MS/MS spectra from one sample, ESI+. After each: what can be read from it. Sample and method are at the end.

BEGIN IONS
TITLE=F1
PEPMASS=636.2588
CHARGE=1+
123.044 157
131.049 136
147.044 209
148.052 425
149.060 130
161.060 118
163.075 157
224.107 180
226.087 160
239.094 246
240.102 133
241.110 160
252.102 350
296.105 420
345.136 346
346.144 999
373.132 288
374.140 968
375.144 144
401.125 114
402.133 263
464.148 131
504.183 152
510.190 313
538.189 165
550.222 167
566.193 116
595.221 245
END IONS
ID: Unknown. tR 687 s.

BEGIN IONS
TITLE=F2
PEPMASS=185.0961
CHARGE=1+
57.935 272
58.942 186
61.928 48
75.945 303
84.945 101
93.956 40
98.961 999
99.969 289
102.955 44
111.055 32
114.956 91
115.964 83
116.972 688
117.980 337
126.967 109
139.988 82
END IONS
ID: Unknown. tR 685 s.

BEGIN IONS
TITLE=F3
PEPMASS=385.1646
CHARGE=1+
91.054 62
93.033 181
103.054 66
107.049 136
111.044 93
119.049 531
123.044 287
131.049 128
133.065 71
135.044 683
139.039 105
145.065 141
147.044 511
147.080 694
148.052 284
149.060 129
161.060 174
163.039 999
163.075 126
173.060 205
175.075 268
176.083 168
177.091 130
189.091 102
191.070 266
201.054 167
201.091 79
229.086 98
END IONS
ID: Composition C22H25O6+; not identified further. Confidence 0.95. tR 685 s.
Annotated peaks: 91.054 C7H7+; 93.033 C6H5O+; 103.054 C8H7+; 107.049 C7H7O+; 111.044 C6H7O2+; 119.049 C8H7O+; 123.044 C7H7O2+; 131.049 C9H7O+; 133.065 C9H9O+; 135.044 C8H7O2+; 139.039 C7H7O3+; 145.065 C10H9O+; 147.044 C9H7O2+; 147.080 C10H11O+; 148.052 C9H8O2+•; 149.060 C9H9O2+; 161.060 C10H9O2+; 163.039 C9H7O3+; 163.075 C10H11O2+; 173.060 C11H9O2+; 175.075 C11H11O2+; 176.083 C11H12O2+•; 177.091 C11H13O2+; 189.091 C12H13O2+; 191.070 C11H11O3+; 201.054 C12H9O3+; 201.091 C13H13O2+; 229.086 C14H13O3+

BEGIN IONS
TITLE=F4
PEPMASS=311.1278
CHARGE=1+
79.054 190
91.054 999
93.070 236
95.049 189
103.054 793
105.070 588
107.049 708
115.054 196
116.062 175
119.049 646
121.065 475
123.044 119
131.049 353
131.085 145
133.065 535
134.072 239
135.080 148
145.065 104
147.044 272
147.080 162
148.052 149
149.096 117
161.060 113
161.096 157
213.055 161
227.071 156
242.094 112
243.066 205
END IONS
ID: Ion C19H19O4+, likely [M+H]+ of C19H18O4; structure open. Confidence 0.98. tR 689 s.
Annotated peaks: 79.054 C6H7+; 91.054 C7H7+; 93.070 C7H9+; 95.049 C6H7O+; 103.054 C8H7+; 105.070 C8H9+; 107.049 C7H7O+; 115.054 C9H7+; 116.062 C9H8+•; 119.049 C8H7O+; 121.065 C8H9O+; 123.044 C7H7O2+; 131.049 C9H7O+; 131.085 C10H11+; 133.065 C9H9O+; 134.072 C9H10O+•; 135.080 C9H11O+; 145.065 C10H9O+; 147.044 C9H7O2+; 147.080 C10H11O+; 148.052 C9H8O2+•; 149.096 C10H13O+; 161.060 C10H9O2+; 161.096 C11H13O+; 213.055 C13H9O3+ (C6H10O lost); 227.071 C14H11O3+ (C5H8O lost); 242.094 C15H14O3+•

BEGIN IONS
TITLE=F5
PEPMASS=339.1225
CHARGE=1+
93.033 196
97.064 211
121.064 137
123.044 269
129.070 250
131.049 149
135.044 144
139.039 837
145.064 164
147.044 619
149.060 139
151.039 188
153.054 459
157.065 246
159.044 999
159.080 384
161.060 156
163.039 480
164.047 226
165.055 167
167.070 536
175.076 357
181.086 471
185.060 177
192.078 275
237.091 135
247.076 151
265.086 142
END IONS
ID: Composition C20H19O5+; not identified further. Likely class: Isoflavonoids. Confidence 0.99. tR 674 s.
Annotated peaks: 93.033 C6H5O+; 97.064 C6H9O+; 121.064 C8H9O+; 123.044 C7H7O2+; 129.070 C10H9+; 131.049 C9H7O+; 135.044 C8H7O2+; 139.039 C7H7O3+; 145.064 C10H9O+; 147.044 C9H7O2+; 149.060 C9H9O2+; 151.039 C8H7O3+; 153.054 C8H9O3+; 157.065 C11H9O+; 159.044 C10H7O2+; 159.080 C11H11O+; 161.060 C10H9O2+; 163.039 C9H7O3+; 164.047 C9H8O3+•; 165.055 C9H9O3+; 167.070 C9H11O3+; 175.076 C11H11O2+; 181.086 C10H13O3+; 185.060 C12H9O2+; 192.078 C11H12O3+•; 237.091 C16H13O2+; 265.086 C17H13O3+ (C3H6O2 lost)

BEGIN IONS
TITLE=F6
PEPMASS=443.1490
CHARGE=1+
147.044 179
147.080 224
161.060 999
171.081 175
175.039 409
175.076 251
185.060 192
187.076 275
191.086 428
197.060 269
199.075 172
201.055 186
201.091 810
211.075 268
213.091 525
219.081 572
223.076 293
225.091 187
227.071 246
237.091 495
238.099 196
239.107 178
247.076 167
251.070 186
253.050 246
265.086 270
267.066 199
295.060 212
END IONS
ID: Ion C27H23O6+, likely [M+H]+ of C27H22O6; structure open. Likely class: 2-arylbenzofuran flavonoids. Confidence 0.92. tR 676 s.
Chance of each structure for C27H22O6 [M+H]+: Mulberrofuran H, CC12C=C(c3c(O)cc(-c4cc5ccc(O)cc5o4)cc3O)CC(C1)c1ccc(O)cc1O2: 60%; something else: 40%
Annotated peaks: 147.044 C9H7O2+; 147.080 C10H11O+; 161.060 C10H9O2+; 171.081 C12H11O+; 175.039 C10H7O3+; 175.076 C11H11O2+; 185.060 C12H9O2+; 187.076 C12H11O2+; 191.086 C15H11+; 197.060 C13H9O2+; 199.075 C13H11O2+; 201.055 C12H9O3+; 201.091 C13H13O2+; 211.075 C14H11O2+; 213.091 C14H13O2+; 219.081 C16H11O+; 223.076 C15H11O2+; 225.091 C15H13O2+; 227.071 C14H11O3+; 237.091 C16H13O2+; 238.099 C16H14O2+•; 239.107 C16H15O2+; 247.076 C17H11O2+; 251.070 C16H11O3+; 253.050 C15H9O4+; 265.086 C17H13O3+; 267.066 C16H11O4+; 295.060 C17H11O5+

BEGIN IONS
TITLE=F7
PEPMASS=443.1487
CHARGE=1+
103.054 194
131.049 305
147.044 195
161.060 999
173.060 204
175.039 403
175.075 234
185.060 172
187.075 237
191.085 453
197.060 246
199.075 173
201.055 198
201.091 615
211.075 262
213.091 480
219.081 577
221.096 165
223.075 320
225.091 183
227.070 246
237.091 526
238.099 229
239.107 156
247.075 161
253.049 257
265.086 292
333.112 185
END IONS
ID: Ion C27H23O6+, likely [M+H]+ of C27H22O6; structure open. Likely class: 2-arylbenzofuran flavonoids. Confidence 0.93. tR 689 s.
Chance of each structure for C27H22O6 [M+H]+: Mulberrofuran H, CC12C=C(c3c(O)cc(-c4cc5ccc(O)cc5o4)cc3O)CC(C1)c1ccc(O)cc1O2: 60%; something else: 40%
Annotated peaks: 103.054 C8H7+; 131.049 C9H7O+; 147.044 C9H7O2+; 161.060 C10H9O2+; 173.060 C11H9O2+; 175.039 C10H7O3+; 175.075 C11H11O2+; 185.060 C12H9O2+; 187.075 C12H11O2+; 191.085 C15H11+; 197.060 C13H9O2+; 199.075 C13H11O2+; 201.055 C12H9O3+; 201.091 C13H13O2+; 211.075 C14H11O2+; 213.091 C14H13O2+; 219.081 C16H11O+; 221.096 C16H13O+; 223.075 C15H11O2+; 225.091 C15H13O2+; 227.070 C14H11O3+; 237.091 C16H13O2+; 238.099 C16H14O2+•; 239.107 C16H15O2+; 247.075 C17H11O2+; 253.049 C15H9O4+; 265.086 C17H13O3+; 333.112 C21H17O4+

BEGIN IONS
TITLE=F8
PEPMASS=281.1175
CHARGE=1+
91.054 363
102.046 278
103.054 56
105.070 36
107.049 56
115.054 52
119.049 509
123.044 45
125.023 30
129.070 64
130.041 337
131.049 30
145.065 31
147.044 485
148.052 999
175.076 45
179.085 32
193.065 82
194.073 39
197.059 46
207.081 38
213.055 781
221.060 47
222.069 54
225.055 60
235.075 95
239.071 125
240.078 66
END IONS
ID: Ion formula probably C18H17O3+. Confidence 0.85. tR 676 s.
Annotated peaks: 91.054 C7H7+; 102.046 C8H6+•; 103.054 C8H7+; 107.049 C7H7O+; 115.054 C9H7+; 119.049 C8H7O+; 123.044 C7H7O2+; 129.070 C10H9+; 130.041 C9H6O+•; 147.044 C9H7O2+; 148.052 C9H8O2+•; 175.076 C11H11O2+; 193.065 C14H9O+ (C4H8O2 lost); 197.059 C13H9O2+ (C5H8O lost); 213.055 C13H9O3+ (C5H8 lost); 225.055 C14H9O3+ (C4H8 lost); 235.075 C16H11O2+ (C2H6O lost); 239.071 C15H11O3+ (C3H6 lost)

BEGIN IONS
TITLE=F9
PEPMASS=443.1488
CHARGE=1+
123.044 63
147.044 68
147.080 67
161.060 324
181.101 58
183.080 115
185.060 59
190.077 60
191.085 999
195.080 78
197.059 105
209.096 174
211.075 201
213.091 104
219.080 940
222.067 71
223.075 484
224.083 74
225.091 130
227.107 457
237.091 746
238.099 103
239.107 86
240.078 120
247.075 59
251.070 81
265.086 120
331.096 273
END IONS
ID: Ion C27H23O6+, likely [M+H]+ of C27H22O6; structure open. Confidence 0.94. tR 699 s.
Annotated peaks: 123.044 C7H7O2+; 147.044 C9H7O2+; 147.080 C10H11O+; 161.060 C10H9O2+; 181.101 C14H13+; 183.080 C13H11O+; 185.060 C12H9O2+; 191.085 C15H11+; 195.080 C14H11O+; 197.059 C13H9O2+; 209.096 C15H13O+; 211.075 C14H11O2+; 213.091 C14H13O2+; 219.080 C16H11O+; 223.075 C15H11O2+; 225.091 C15H13O2+; 227.107 C15H15O2+; 237.091 C16H13O2+; 238.099 C16H14O2+•; 239.107 C16H15O2+; 240.078 C15H12O3+•; 247.075 C17H11O2+; 251.070 C16H11O3+; 265.086 C17H13O3+; 331.096 C21H15O4+

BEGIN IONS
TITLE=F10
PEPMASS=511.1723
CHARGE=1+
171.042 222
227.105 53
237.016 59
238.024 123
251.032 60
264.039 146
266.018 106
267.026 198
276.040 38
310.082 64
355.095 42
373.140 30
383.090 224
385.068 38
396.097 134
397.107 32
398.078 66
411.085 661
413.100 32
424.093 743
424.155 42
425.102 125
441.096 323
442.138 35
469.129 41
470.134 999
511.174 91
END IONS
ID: Unknown. tR 675 s.

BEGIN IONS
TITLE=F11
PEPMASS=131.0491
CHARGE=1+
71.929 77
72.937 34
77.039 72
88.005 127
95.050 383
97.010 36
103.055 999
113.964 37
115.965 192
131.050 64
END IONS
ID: Composition C9H7O+; not identified further. Confidence 1.00. tR 688 s.
Annotated peaks: 77.039 C6H5+ (C3H2O lost); 103.055 C8H7+ (CO lost); 131.050 C9H7O+ (precursor)

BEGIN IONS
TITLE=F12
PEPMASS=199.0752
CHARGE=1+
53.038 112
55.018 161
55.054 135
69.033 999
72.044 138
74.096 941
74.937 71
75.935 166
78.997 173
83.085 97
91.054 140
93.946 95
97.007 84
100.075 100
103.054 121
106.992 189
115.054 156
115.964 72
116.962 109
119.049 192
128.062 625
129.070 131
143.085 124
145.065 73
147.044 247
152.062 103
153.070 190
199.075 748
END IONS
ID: Composition C13H11O2+; not identified further. Confidence 1.00. tR 688 s.
Annotated peaks: 53.038 C4H5+; 55.018 C3H3O+; 69.033 C4H5O+; 91.054 C7H7+; 103.054 C8H7+ (C5H4O2 lost); 115.054 C9H7+ (C4H4O2 lost); 119.049 C8H7O+ (C5H4O lost); 128.062 C10H8+•; 129.070 C10H9+ (C3H2O2 lost); 143.085 C11H11+ (C2O2 lost); 145.065 C10H9O+ (C3H2O lost); 147.044 C9H7O2+ (C4H4 lost); 152.062 C12H8+•; 153.070 C12H9+ (CH2O2 lost); 199.075 C13H11O2+ (precursor)

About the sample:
Source: Piper
Acquired on: Orbitrap ID-X
Preparation in this study: Leaf tissue extracted with ethanol/water (75:25); LC-HRMS on Orbitrap ID-X, dd-MS2 acquisition, 1 uL injection.
Study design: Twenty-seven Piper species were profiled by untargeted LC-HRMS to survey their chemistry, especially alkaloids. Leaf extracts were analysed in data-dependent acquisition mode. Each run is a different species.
Extract: ethanol/water 75:25
Method: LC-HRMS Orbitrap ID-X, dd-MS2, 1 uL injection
Material: leaf
Study: Piper Plants LC-HRMS Screening
Tags: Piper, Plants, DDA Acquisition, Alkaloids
